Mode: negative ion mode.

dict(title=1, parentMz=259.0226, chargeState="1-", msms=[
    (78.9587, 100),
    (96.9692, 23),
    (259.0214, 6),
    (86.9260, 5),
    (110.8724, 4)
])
Likely formula C6H13O9P ([M-H]-, ion C6H12O9P-). Likely class: Organooxygen compounds. tR 400 s. Energy setting: 35.
Ranked candidates for C6H13O9P [M-H]-: fructose 1-phosphate, O=C(COP(=O)(O)O)C(O)C(O)C(O)CO (0.11); Glucose 6-phosphate, O=CC(O)C(O)C(O)C(O)COP(=O)(O)O (0.09); other (0.80)
Fragment ions: 78.9587 O3P-; 96.9692 H2O4P-; 259.0214 C6H12O9P- (precursor)

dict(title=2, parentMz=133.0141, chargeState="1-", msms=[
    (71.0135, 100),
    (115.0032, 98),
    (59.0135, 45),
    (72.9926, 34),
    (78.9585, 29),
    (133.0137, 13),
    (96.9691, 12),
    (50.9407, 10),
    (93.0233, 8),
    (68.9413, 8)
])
The ion is C4H5O5-. tR 410 s. Energy setting: 35.
Fragment ions: 59.0135 C2H3O2- loss of C2H2O3; 71.0135 C3H3O2- loss of CH2O3; 72.9926 C2HO3- loss of C2H4O2; 115.0032 C4H3O4- loss of H2O; 133.0137 C4H5O5- (precursor)

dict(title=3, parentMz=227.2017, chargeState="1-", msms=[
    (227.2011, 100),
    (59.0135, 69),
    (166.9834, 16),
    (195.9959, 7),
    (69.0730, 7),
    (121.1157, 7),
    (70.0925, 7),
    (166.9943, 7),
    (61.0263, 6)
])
Likely formula C14H28O2 ([M-H]-, ion C14H27O2-). tR 410 s. Energy setting: 35.
Ranked candidates for C14H28O2 [M-H]-: Dodecyl acetate, CCCCCCCCCCCCOC(C)=O (0.19); other (0.81)
Fragment ions: 59.0135 C2H3O2-; 227.2011 C14H27O2- (precursor)

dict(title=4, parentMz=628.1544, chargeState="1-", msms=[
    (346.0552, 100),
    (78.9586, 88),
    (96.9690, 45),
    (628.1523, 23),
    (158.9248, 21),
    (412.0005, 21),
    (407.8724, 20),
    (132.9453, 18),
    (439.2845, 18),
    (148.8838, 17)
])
Likely formula C19H33N7O13P2 ([M-H]-, ion C19H32N7O13P2-). Likely class: Purine nucleotides. tR 408 s. Energy setting: 35.
Fragment ions: 78.9586 O3P-; 96.9690 H2O4P-; 628.1523 C19H32N7O13P2- (precursor)

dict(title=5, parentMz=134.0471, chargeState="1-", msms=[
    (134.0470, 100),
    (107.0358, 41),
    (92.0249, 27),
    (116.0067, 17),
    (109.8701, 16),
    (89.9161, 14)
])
The ion is C5H4N5-. tR 403 s. Energy setting: 35.
Fragment ions: 92.0249 C4H2N3- loss of CH2N2; 107.0358 C4H3N4- loss of HCN; 134.0470 C5H4N5- (precursor)

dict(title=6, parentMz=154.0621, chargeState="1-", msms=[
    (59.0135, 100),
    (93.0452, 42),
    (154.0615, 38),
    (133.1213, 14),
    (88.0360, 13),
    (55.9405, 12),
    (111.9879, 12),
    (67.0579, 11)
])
Likely formula C6H9N3O2 ([M-H]-, ion C6H8N3O2-). tR 407 s. Energy setting: 35.
Ranked candidates for C6H9N3O2 [M-H]-: histidine, NC(Cc1c[nH]cn1)C(=O)O (0.29); other (0.71)
Fragment ions: 59.0135 C2H3O2- loss of C4H5N3; 93.0452 C5H5N2- loss of CH3NO2; 154.0615 C6H8N3O2- (precursor)

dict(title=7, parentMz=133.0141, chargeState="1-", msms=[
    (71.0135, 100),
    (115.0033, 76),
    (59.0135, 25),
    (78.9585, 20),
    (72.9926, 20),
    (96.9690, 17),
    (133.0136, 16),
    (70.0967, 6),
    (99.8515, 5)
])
The ion is C4H5O5-. tR 404 s. Energy setting: 35.
Fragment ions: 59.0135 C2H3O2- loss of C2H2O3; 71.0135 C3H3O2- loss of CH2O3; 72.9926 C2HO3- loss of C2H4O2; 115.0033 C4H3O4- loss of H2O; 133.0136 C4H5O5- (precursor)

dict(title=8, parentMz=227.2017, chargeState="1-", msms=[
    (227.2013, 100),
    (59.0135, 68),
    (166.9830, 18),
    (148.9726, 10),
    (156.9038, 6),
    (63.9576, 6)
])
Likely formula C14H28O2 ([M-H]-, ion C14H27O2-). Likely class: Fatty Acyls. tR 399 s. Energy setting: 35.
Ranked candidates for C14H28O2 [M-H]-: Dodecyl acetate, CCCCCCCCCCCCOC(C)=O (0.11); Myristic acid, CCCCCCCCCCCCCC(=O)O (0.10); other (0.79)
Fragment ions: 59.0135 C2H3O2-; 227.2013 C14H27O2- (precursor)

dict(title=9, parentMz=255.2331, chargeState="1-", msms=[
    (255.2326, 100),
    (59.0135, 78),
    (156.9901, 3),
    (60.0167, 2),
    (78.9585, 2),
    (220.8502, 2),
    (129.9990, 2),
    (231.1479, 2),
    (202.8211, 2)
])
Likely formula C16H32O2 ([M-H]-, ion C16H31O2-). tR 408 s. Energy setting: 35.
Ranked candidates for C16H32O2 [M-H]-: Palmitic acid, CCCCCCCCCCCCCCCC(=O)O (0.45); Tetradecyl acetate, CCCCCCCCCCCCCCOC(C)=O (0.05); 3,13-dimethyltetradecanoic acid, CC(C)CCCCCCCCCC(C)CC(=O)O (0.04); other (0.46)
Fragment ions: 59.0135 C2H3O2-; 255.2326 C16H31O2- (precursor)

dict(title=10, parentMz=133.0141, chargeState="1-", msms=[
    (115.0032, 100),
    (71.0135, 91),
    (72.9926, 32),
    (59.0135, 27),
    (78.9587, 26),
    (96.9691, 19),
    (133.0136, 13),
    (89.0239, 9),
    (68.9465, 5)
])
Putatively Malic acid (C4H6O5, [M-H]-): O=C(O)CC(O)C(=O)O. Class: Organic acids and derivatives > Hydroxy acids and derivatives. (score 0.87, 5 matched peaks). tR 399 s. Energy setting: 35.
Fragment ions: 59.0135 C2H3O2- acetate or sugar cross-ring ion; 71.0135 C3H3O2- loss of CH2O3; 72.9926 C2HO3- loss of C2H4O2; 89.0239 C3H5O3- loss of CO2; 115.0032 C4H3O4- loss of H2O; 133.0136 C4H5O5- (precursor)

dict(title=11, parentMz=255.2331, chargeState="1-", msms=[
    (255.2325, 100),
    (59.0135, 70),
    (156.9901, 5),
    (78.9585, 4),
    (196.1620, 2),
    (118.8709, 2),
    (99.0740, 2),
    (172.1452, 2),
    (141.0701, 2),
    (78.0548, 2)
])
Likely formula C16H32O2 ([M-H]-, ion C16H31O2-). tR 402 s. Energy setting: 35.
Ranked candidates for C16H32O2 [M-H]-: Palmitic acid, CCCCCCCCCCCCCCCC(=O)O (0.45); Tetradecyl acetate, CCCCCCCCCCCCCCOC(C)=O (0.05); 3,13-dimethyltetradecanoic acid, CC(C)CCCCCCCCCC(C)CC(=O)O (0.04); other (0.46)
Fragment ions: 59.0135 C2H3O2-; 255.2325 C16H31O2- (precursor)

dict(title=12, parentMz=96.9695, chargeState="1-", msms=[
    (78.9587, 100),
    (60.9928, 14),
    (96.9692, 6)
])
The ion is H2O4P-. Possibly formed in the source. tR 410 s. Energy setting: 35.
Fragment ions: 78.9587 O3P- loss of H2O; 96.9692 H2O4P- (precursor)

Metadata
Sample origin: Vibrio cholerae
Instrument: Thermo Fusion Orbitrap
Method: hilic neg
Material: bacterial cells
Strain: N16961 background
This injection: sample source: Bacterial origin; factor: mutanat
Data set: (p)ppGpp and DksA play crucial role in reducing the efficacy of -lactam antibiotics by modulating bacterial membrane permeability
